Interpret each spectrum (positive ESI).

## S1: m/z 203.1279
VS, above 60% of base peak: 97.1013 [C7H13+]; 125.0962 [C8H13O+ (C2H6O3 lost)]
S, 25-60%: 107.0856 [C8H11+ (C2H8O4 lost)]; 203.1278 [C10H19O4+ precursor]
M, 5-25%: 55.0548 [C4H7+]; 67.0546 [C5H7+]; 69.0339 [C4H5O+]; 79.0545 [C6H7+]; 81.0701 [C6H9+]; 83.0857 [C6H11+]; 87.0442 [C4H7O2+]; 93.0700 [C7H9+]; 98.1046; 126.0995; 135.0805 [C9H11O+ (CH8O3 lost)]; 153.0910 [C9H13O2+ (CH6O2 lost)]; 157.1225 [C9H17O2+ (CH2O2 lost)]
W, below 5%: 62.0604; 69.0702 [C5H9+]; 108.0890; 111.0805; 136.0839; 171.1019; 184.2059; 185.1172 [C10H17O3+ (H2O lost)]; 189.1122
-> Composition C10H19O4+; not identified further. (p = 1.00). Eluted at 3.5 min.

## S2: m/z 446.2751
VS, above 60% of base peak: 184.1333 [C10H18NO2+]; 198.1488 [C11H20NO2+]
S, 25-60%: 245.1384 [C12H21O5+]
M, 5-25%: 83.0857 [C6H11+]; 97.1013 [C7H13+]; 107.0856 [C8H11+]; 124.1121 [C8H14N+]; 125.0961 [C8H13O+]; 152.1071 [C9H14NO+]; 153.0910 [C9H13O2+]; 157.0862 [C8H13O3+]; 170.1176 [C9H16NO2+]; 171.1017 [C9H15O3+]; 175.0967 [C8H15O4+]; 185.1364; 189.1121 [C9H17O4+]; 199.1523; 213.1122 [C11H17O4+]; 227.1277 [C12H19O4+]; 231.1228 [C11H19O5+]; 258.1702 [C13H24NO4+]; 272.1857 [C14H26NO4+]; 428.2644 [C22H38NO7+ (H2O lost)]
W, below 5%: 55.0548; 69.0702; 79.0544; 111.0804 [C7H11O+]; 135.0805 [C9H11O+]; 139.0753; 156.1020; 156.1386 [C9H18NO+]; 202.1440; 216.1595 [C11H22NO3+]; 246.1418; 413.2164; 429.2692
-> Composition C22H40NO8+; not identified further. (p = 0.99). Eluted at 3.6 min.

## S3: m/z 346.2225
VS, above 60% of base peak: 123.0804 [C8H11O+]; 141.0910 [C8H13O2+]
S, 25-60%: 95.0855 [C7H11+]; 97.0648 [C6H9O+]
M, 5-25%: 81.0701 [C6H9+]; 124.0838; 125.0961 [C8H13O+]; 142.0945; 189.1122 [C9H17O4+]; 311.1853 [C17H27O5+ (H2O + NH3 lost)]; 329.1959 [C17H29O6+ (NH3 lost)]
W, below 5%: 67.0546; 79.0544; 96.0889; 97.1011 [C7H13+]; 105.0700; 107.0856; 151.0754 [C9H11O2+]; 171.1015 [C9H15O3+]; 330.1991
-> Composition C17H32NO6+; not identified further. (p = 0.97). Eluted at 3.8 min.

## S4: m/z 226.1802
VS, above 60% of base peak: 180.1747 [C12H22N+ (CH2O2 lost)]; 226.1803 [C13H24NO2+ precursor]
S, 25-60%: 81.0701 [C6H9+]; 83.0857 [C6H11+]; 95.0856 [C7H11+]; 97.1012 [C7H13+]; 107.0856 [C8H11+]; 121.1012 [C9H13+]; 163.1482 [C12H19+ (CH5NO2 lost)]
M, 5-25%: 55.0547 [C4H7+]; 57.0704 [C4H9+]; 67.0546 [C5H7+]; 69.0702 [C5H9+]; 71.0858 [C5H11+]; 79.0544 [C6H7+]; 85.0649 [C5H9O+]; 90.9767; 93.0700 [C7H9+]; 97.0649 [C6H9O+]; 100.0757 [C5H10NO+]; 109.1012 [C8H13+]; 110.0965 [C7H12N+]; 111.0805 [C7H11O+]; 114.0914 [C6H12NO+]; 124.1121 [C8H14N+]; 125.0961 [C8H13O+]; 131.0856; 135.1168 [C10H15+ (C3H9NO2 lost)]; 138.1277 [C9H16N+ (C4H8O2 lost)]; 164.1514; 173.1326; 181.1587 [C12H21O+ (CH3NO lost)]; 181.1780; 198.1853; 208.1697; 209.1539
-> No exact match. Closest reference: FA 13:1;O2 ([M+H-H2O]+ 227.1642), shifted by -0.9840 (+HN -O). That gives C13H24NO2+. Likely change: O replaced by NH (such as acid to amide). Treat the relationship as a lead only. Eluted at 3.6 min.

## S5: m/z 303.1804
VS, above 60% of base peak: 143.0704 [C7H11O3+]
S, 25-60%: 69.0702 [C5H9+]; 83.0857 [C6H11+]; 90.9767; 97.0648 [C6H9O+]; 97.1012 [C7H13+]; 111.0804 [C7H11O+]; 115.0754 [C6H11O2+]; 125.0597 [C7H9O2+]; 125.0960 [C8H13O+]; 129.0910 [C7H13O2+]; 161.0813 [C7H13O4+]; 240.1960
M, 5-25%: 55.0548 [C4H7+]; 62.9604; 67.0545 [C5H7+]; 74.0967; 81.0701 [C6H9+]; 84.0891; 91.8910; 95.0856 [C7H11+]; 98.8749; 99.0443 [C5H7O2+]; 102.8585; 107.0854 [C8H11+]; 109.1015 [C8H13+]; 111.1170 [C8H15+]; 123.0803 [C8H11O+]; 143.1067 [C8H15O2+]; 157.0859 [C8H13O3+]; 175.0964 [C8H15O4+]; 189.1118 [C9H17O4+]; 219.0909; 237.1015; 258.2072
-> C15H27O6+; most likely C15H26O6 as [M+H]+. No structure assigned. (p = 0.99). Eluted at 3.8 min.

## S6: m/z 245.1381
VS, above 60% of base peak: 97.1012 [C7H13+]; 125.0961 [C8H13O+]; 189.1121 [C9H17O4+ (C3H4O lost)]; 245.1384 [C12H21O5+ precursor]
S, 25-60%: 83.0857 [C6H11+]; 107.0855 [C8H11+]; 171.1016 [C9H15O3+ (C3H6O2 lost)]
M, 5-25%: 55.0547 [C4H7+]; 57.0339 [C3H5O+]; 67.0546 [C5H7+]; 69.0338 [C4H5O+]; 74.0966; 79.0544 [C6H7+]; 81.0701 [C6H9+]; 93.0699 [C7H9+]; 98.1046; 111.0804 [C7H11O+]; 124.0870; 126.0995; 135.0804 [C9H11O+]; 143.1067 [C8H15O2+]; 153.0912 [C9H13O2+ (C3H8O3 lost)]; 190.1154; 212.1643; 226.1803; 227.1279 [C12H19O4+ (H2O lost)]
W, below 5%: 69.0702 [C5H9+]; 83.0493; 85.0648; 95.0856; 99.0439; 108.0889; 109.1014; 117.0699; 172.1048
-> Composition C12H21O5+; not identified further. (p = 0.99). Eluted at 3.8 min.

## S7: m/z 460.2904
VS, above 60% of base peak: 198.1489 [C11H20NO2+]
M, 5-25%: 97.1012 [C7H13+]; 124.1121 [C8H14N+]; 125.0962 [C8H13O+]; 152.1071 [C9H14NO+]; 170.1176 [C9H16NO2+]; 171.1016 [C9H15O3+]; 189.1122 [C9H17O4+]; 199.1523; 227.1279 [C12H19O4+]; 245.1386 [C12H21O5+]
W, below 5%: 107.0855 [C8H11+]; 135.0804; 153.0912; 216.1596 [C11H22NO3+]; 246.1423; 272.1859 [C14H26NO4+]; 442.2799 [C23H40NO7+ (H2O lost)]
-> Composition C23H42NO8+; not identified further. (p = 0.99). Eluted at 3.8 min.

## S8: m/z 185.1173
VS, above 60% of base peak: 97.1013 [C7H13+ (C3H4O3 lost)]
S, 25-60%: 55.0548 [C4H7+]; 72.0811; 83.0857 [C6H11+]; 107.0856 [C8H11+ (C2H6O3 lost)]; 113.1074; 125.0962 [C8H13O+ (C2H4O2 lost)]; 141.1387; 149.0711
M, 5-25%: 55.0184 [C3H3O+]; 67.0546 [C5H7+]; 69.0339 [C4H5O+]; 69.0702 [C5H9+]; 70.0655; 79.0545 [C6H7+]; 81.0700 [C6H9+]; 84.0446; 84.0891; 84.9598; 93.0699 [C7H9+ (C3H8O3 lost)]; 96.0807; 98.0964; 98.1045; 107.0605; 114.0915; 114.9563; 115.1231; 116.9721; 117.9797; 121.0761; 126.0552; 126.0996; 135.0805 [C9H11O+ (CH6O2 lost)]; 137.0710; 139.1230; 167.0816
-> Composition C10H17O3+; not identified further. (p = 1.00). Eluted at 3.6 min.
Structure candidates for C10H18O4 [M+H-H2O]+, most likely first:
  22% COC(=O)CCCCCCCC(=O)O
  78% something else

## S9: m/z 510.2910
VS, above 60% of base peak: 83.0857 [C6H11+]; 97.1012 [C7H13+]; 125.0962 [C8H13O+]; 213.1123 [C11H17O4+]; 227.1279 [C12H19O4+]
S, 25-60%: 55.0548 [C4H7+]; 111.0806 [C7H11O+]; 157.0861 [C8H13O3+]; 171.1015 [C9H15O3+]; 175.0966 [C8H15O4+]; 189.1122 [C9H17O4+]; 231.1231 [C11H19O5+]; 245.1384 [C12H21O5+]; 475.2537 [C23H39O10+ (H2O + NH3 lost)]
M, 5-25%: 67.0546 [C5H7+]; 69.0702 [C5H9+]; 79.0545 [C6H7+]; 84.0890; 91.8908; 93.0700 [C7H9+]; 98.1044; 107.0855 [C8H11+]; 121.1013 [C9H13+]; 135.0806 [C9H11O+]; 139.0753 [C8H11O2+]; 139.1117 [C9H15O+]; 143.1067 [C8H15O2+]; 153.0914 [C9H13O2+]; 167.1065 [C10H15O2+]; 190.1163; 228.1311; 305.1592 [C14H25O7+]; 319.1764 [C15H27O7+]; 383.2067 [C20H31O7+]; 457.2441 [C23H37O9+ (2 H2O + NH3 lost)]; 476.2574
-> C23H44NO11+; most likely C23H40O11 as [M+NH4]+. No structure assigned. (p = 0.93). Eluted at 3.5 min.

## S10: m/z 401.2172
VS, above 60% of base peak: 83.0857 [C6H11+]
S, 25-60%: 55.0548 [C4H7+]; 97.1012 [C7H13+]; 111.0805 [C7H11O+]; 125.0961 [C8H13O+]; 175.0966 [C8H15O4+]; 213.1121 [C11H17O4+]; 227.1278 [C12H19O4+]
M, 5-25%: 67.0546 [C5H7+]; 69.0702 [C5H9+]; 79.0544 [C6H7+]; 81.0701 [C6H9+]; 84.0890; 93.0699 [C7H9+]; 107.0855 [C8H11+]; 129.0909 [C7H13O2+]; 139.0754 [C8H11O2+]; 157.0860 [C8H13O3+]; 171.1016 [C9H15O3+]; 189.1121 [C9H17O4+]; 383.2065 [C20H31O7+ (H2O lost)]; 401.2171 [C20H33O8+ precursor]
W, below 5%: 55.0183; 69.0338 [C4H5O+]; 87.0805; 95.0855; 98.1046; 112.0837; 126.0995; 135.0804 [C9H11O+]; 143.1066; 153.0911 [C9H13O2+]; 158.0894; 190.1155; 214.1154; 228.1314
-> Tentative composition C20H33O8+. (p = 0.70). Eluted at 3.7 min.

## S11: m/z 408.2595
VS, above 60% of base peak: 83.0857 [C6H11+]; 231.1228 [C11H19O5+]; 245.1385 [C12H21O5+]; 373.2224 [C19H33O7+ (H2O + NH3 lost)]
S, 25-60%: 55.0547 [C4H7+]; 97.1012 [C7H13+]; 111.0804 [C7H11O+]; 125.0961 [C8H13O+]; 157.0860 [C8H13O3+]; 175.0966 [C8H15O4+]; 203.1279 [C10H19O4+]; 213.1122 [C11H17O4+]; 217.1436 [C11H21O4+]; 227.1279; 374.2259
M, 5-25%: 67.0546 [C5H7+]; 69.0702 [C5H9+]; 79.0544 [C6H7+]; 81.0700 [C6H9+]; 84.0891; 93.0699 [C7H9+]; 107.0855 [C8H11+]; 129.0910 [C7H13O2+]; 139.0753 [C8H11O2+]; 143.0703 [C7H11O3+]; 143.1069 [C8H15O2+]; 153.0913 [C9H13O2+]; 171.1014 [C9H15O3+]; 189.1122 [C9H17O4+]; 199.1329 [C11H19O3+]; 204.1314; 214.1156; 218.1473; 232.1264; 246.1416; 355.2122 [C19H31O6+ (2 H2O + NH3 lost)]
-> C19H38NO8+; most likely C19H34O8 as [M+NH4]+. No structure assigned. (p = 0.98). Eluted at 3.5 min.

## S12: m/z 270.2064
VS, above 60% of base peak: 170.1176 [C9H16NO2+]
S, 25-60%: 152.1071 [C9H14NO+]; 252.1960 [C15H26NO2+ (H2O lost)]
M, 5-25%: 83.0857 [C6H11+]; 100.1121 [C6H14N+]; 106.0653 [C7H8N+]; 107.0857 [C8H11+]; 124.1121 [C8H14N+]; 125.0961 [C8H13O+]; 171.1209; 270.2066 [C15H28NO3+ precursor]
W, below 5%: 55.0548; 57.0704; 59.0496; 67.0545; 79.0545; 81.0701; 93.0699; 95.0855; 97.0648; 97.1012; 98.0965 [C6H12N+]; 109.1012; 135.0808; 142.1228; 149.1330; 153.0912 [C9H13O2+]; 153.1105; 212.1647; 240.1597; 253.1992
-> C15H28NO3+; most likely C15H27NO3 as [M+H]+. No structure assigned. (p = 0.95). Eluted at 3.7 min.

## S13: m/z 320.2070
VS, above 60% of base peak: 115.0754 [C6H11O2+]; 129.0910 [C7H13O2+]; 143.0704 [C7H11O3+]
S, 25-60%: 69.0702 [C5H9+]; 83.0857 [C6H11+]; 111.0805 [C7H11O+]; 125.0598 [C7H9O2+]; 125.0962 [C8H13O+]; 161.0810 [C7H13O4+]; 175.0966 [C8H15O4+]
M, 5-25%: 55.0548 [C4H7+]; 73.0651 [C4H9O+]; 97.0649 [C6H9O+]; 97.1013 [C7H13+]; 116.0788; 130.0945; 143.1068 [C8H15O2+]; 144.0737; 157.0860 [C8H13O3+]; 189.1122 [C9H17O4+]; 267.1592 [C15H23O4+ (2 H2O + NH3 lost)]; 285.1701 [C15H25O5+ (H2O + NH3 lost)]; 303.1806 [C15H27O6+ (NH3 lost)]
W, below 5%: 67.0546; 79.0544 [C6H7+]; 81.0701; 84.0890; 107.0856; 112.0838; 126.0630; 139.0752; 162.0842; 171.1017 [C9H15O3+]; 176.1001; 304.1842
-> Composition C15H30NO6+; not identified further. (p = 1.00). Eluted at 3.7 min.

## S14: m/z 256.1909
VS, above 60% of base peak: 86.0965 [C5H12N+]; 238.1803 [C14H24NO2+ (H2O lost)]
M, 5-25%: 81.0701 [C6H9+]; 84.0809 [C5H10N+]; 95.0856 [C7H11+]; 107.0855 [C8H11+]; 112.0758 [C6H10NO+]; 153.0909 [C9H13O2+]; 210.1852 [C13H24NO+ (CH2O2 lost)]; 239.1834; 256.1907 [C14H26NO3+ precursor]
W, below 5%: 55.0547; 57.0704; 67.0546; 69.0703 [C5H9+]; 71.0494; 87.0999; 89.0599; 93.0700 [C7H9+]; 109.1012; 119.0856; 121.1012; 123.1169; 137.0958; 163.1231; 184.1694; 209.1543; 211.1889; 225.7463; 232.9283
-> C14H26NO3+; most likely C14H25NO3 as [M+H]+. No structure assigned. (p = 0.95). Eluted at 3.6 min.
Structure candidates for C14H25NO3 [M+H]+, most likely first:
  20% O=C(O)CCCCCCCC(=O)N1CCCCC1 (in silico)
  80% something else

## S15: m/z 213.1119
VS, above 60% of base peak: 213.1123 [C11H17O4+ precursor]
S, 25-60%: 83.0857 [C6H11+]; 95.0856 [C7H11+]; 111.0805 [C7H11O+]; 175.0965 [C8H15O4+ (C3H2 lost)]
M, 5-25%: 55.0547 [C4H7+]; 67.0546 [C5H7+]; 69.0702 [C5H9+]; 72.0811; 79.0545 [C6H7+]; 80.0496; 81.0700 [C6H9+]; 85.0649 [C5H9O+]; 88.0758; 93.0700 [C7H9+]; 96.0807; 97.0648 [C6H9O+]; 97.1013 [C7H13+]; 98.0965; 100.1120; 109.1012 [C8H13+]; 121.0648 [C8H9O+ (C3H8O3 lost)]; 126.1277; 139.0754 [C8H11O2+ (C3H6O2 lost)]; 141.1387; 157.0859 [C8H13O3+ (C3H4O lost)]; 161.1323; 169.1699; 179.1432
W, below 5%: 73.0399; 91.0542 [C7H7+]; 107.0855 [C8H11+]; 129.0909 [C7H13O2+ (C4H4O2 lost)]; 133.1012 [C10H13+ (CH4O4 lost)]; 135.1169 [C10H15+ (CH2O4 lost)]; 167.1545
-> Composition C11H17O4+; not identified further. (p = 0.98). Eluted at 3.7 min.
Structure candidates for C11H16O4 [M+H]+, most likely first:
  10% 8-oxo-8-prop-2-ynoxyoctanoic acid, C#CCOC(=O)CCCCCCC(=O)O
  90% something else

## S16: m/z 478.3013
VS, above 60% of base peak: 227.1279 [C12H19O4+]; 245.1385 [C12H21O5+]
S, 25-60%: 97.1013 [C7H13+]; 125.0962 [C8H13O+]; 189.1122 [C9H17O4+]
M, 5-25%: 55.0547 [C4H7+]; 67.0546 [C5H7+]; 74.0967; 79.0543 [C6H7+]; 91.8906; 107.0854 [C8H11+]; 135.0805 [C9H11O+]; 143.1070 [C8H15O2+]; 153.0910 [C9H13O2+]; 171.1016 [C9H15O3+]; 190.1156; 198.1489 [C11H20NO2+]; 228.1313; 233.0766; 234.0801; 246.1416; 397.2222 [C21H33O7+ (C2H11NO2 lost)]; 415.2323 [C21H35O8+ (C2H9NO lost)]; 416.2360
W, below 5%: 81.0701; 83.0856 [C6H11+]; 91.8931; 93.0699; 95.0856 [C7H11+]; 170.1173 [C9H16NO2+]; 213.1127 [C11H17O4+]; 215.1284; 259.1535; 272.9832; 289.1014; 474.5275
-> C23H44NO9+; most likely C23H40O9 as [M+NH4]+. No structure assigned. Likely class: Glycerolipids. (p = 0.91). Eluted at 3.8 min.
Structure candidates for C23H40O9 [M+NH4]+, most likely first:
  8% CCOC(=O)CCCCCCCC(=O)OCC(O)COC(=O)CCCCCCCC(=O)O (in silico)
  6% CCOC(=O)CCCCCCCC(=O)OCC(CO)OC(=O)CCCCCCCC(=O)O (in silico)
  3% CCOC(=O)CCCCCCCC(=O)OC(CO)COC(=O)CCCCCCCC(=O)O (in silico)
  83% something else

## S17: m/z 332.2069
VS, above 60% of base peak: 127.0754 [C7H11O2+]; 137.0598 [C8H9O2+]; 173.0809 [C8H13O4+]; 315.1804 [C16H27O6+ (NH3 lost)]
S, 25-60%: 155.0703 [C8H11O3+]
M, 5-25%: 67.0546 [C5H7+]; 74.0967; 81.0701 [C6H9+]; 85.0285 [C4H5O2+]; 95.0856 [C7H11+]; 97.1013 [C7H13+]; 109.0648 [C7H9O+]; 111.0441 [C6H7O2+]; 123.0805 [C8H11O+]; 125.0961 [C8H13O+]; 128.0787; 138.0632; 141.0910 [C8H13O2+]; 153.0910 [C9H13O2+]; 156.0738; 171.1017 [C9H15O3+]; 189.1121 [C9H17O4+]; 297.1699 [C16H25O5+ (H2O + NH3 lost)]; 316.1843
W, below 5%: 83.0858; 91.8922; 97.0647 [C6H9O+]; 109.1011; 125.0601; 174.0844; 187.0967 [C9H15O4+]; 233.0781; 243.3060; 268.1910 [C15H26NO3+ (CH2O2 + H2O lost)]; 279.1584; 279.2323
-> Composition C16H30NO6+; not identified further. (p = 0.98). Eluted at 3.8 min.

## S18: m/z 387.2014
VS, above 60% of base peak: 83.0857 [C6H11+]
S, 25-60%: 55.0547 [C4H7+]; 111.0805 [C7H11O+]; 143.0704 [C7H11O3+]; 157.0860 [C8H13O3+]; 175.0966 [C8H15O4+]; 213.1122 [C11H17O4+]; 387.2016 [C19H31O8+ precursor]
M, 5-25%: 69.0702 [C5H9+]; 74.0966; 79.0544 [C6H7+]; 84.0891; 95.0856 [C7H11+]; 97.0648 [C6H9O+]; 97.1013 [C7H13+]; 112.0837; 125.0599 [C7H9O2+]; 125.0962 [C8H13O+]; 129.0909 [C7H13O2+]; 139.0755 [C8H11O2+]; 161.0809 [C7H13O4+]; 189.1122 [C9H17O4+]; 214.1153; 227.1281 [C12H19O4+]; 369.1902 [C19H29O7+ (H2O lost)]
W, below 5%: 55.0184; 67.0547; 93.0699 [C7H9+]; 107.0855; 121.0649; 163.9711; 170.1181; 171.1019 [C9H15O3+]; 176.1002; 231.1223; 311.3738
-> Tentative composition C19H31O8+. (p = 0.88). Eluted at 3.5 min.

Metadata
Organism: Homo sapiens
Mass spectrometer: Q Exactive
Run details: material: human milk
Tags: Human milk, Breastmilk
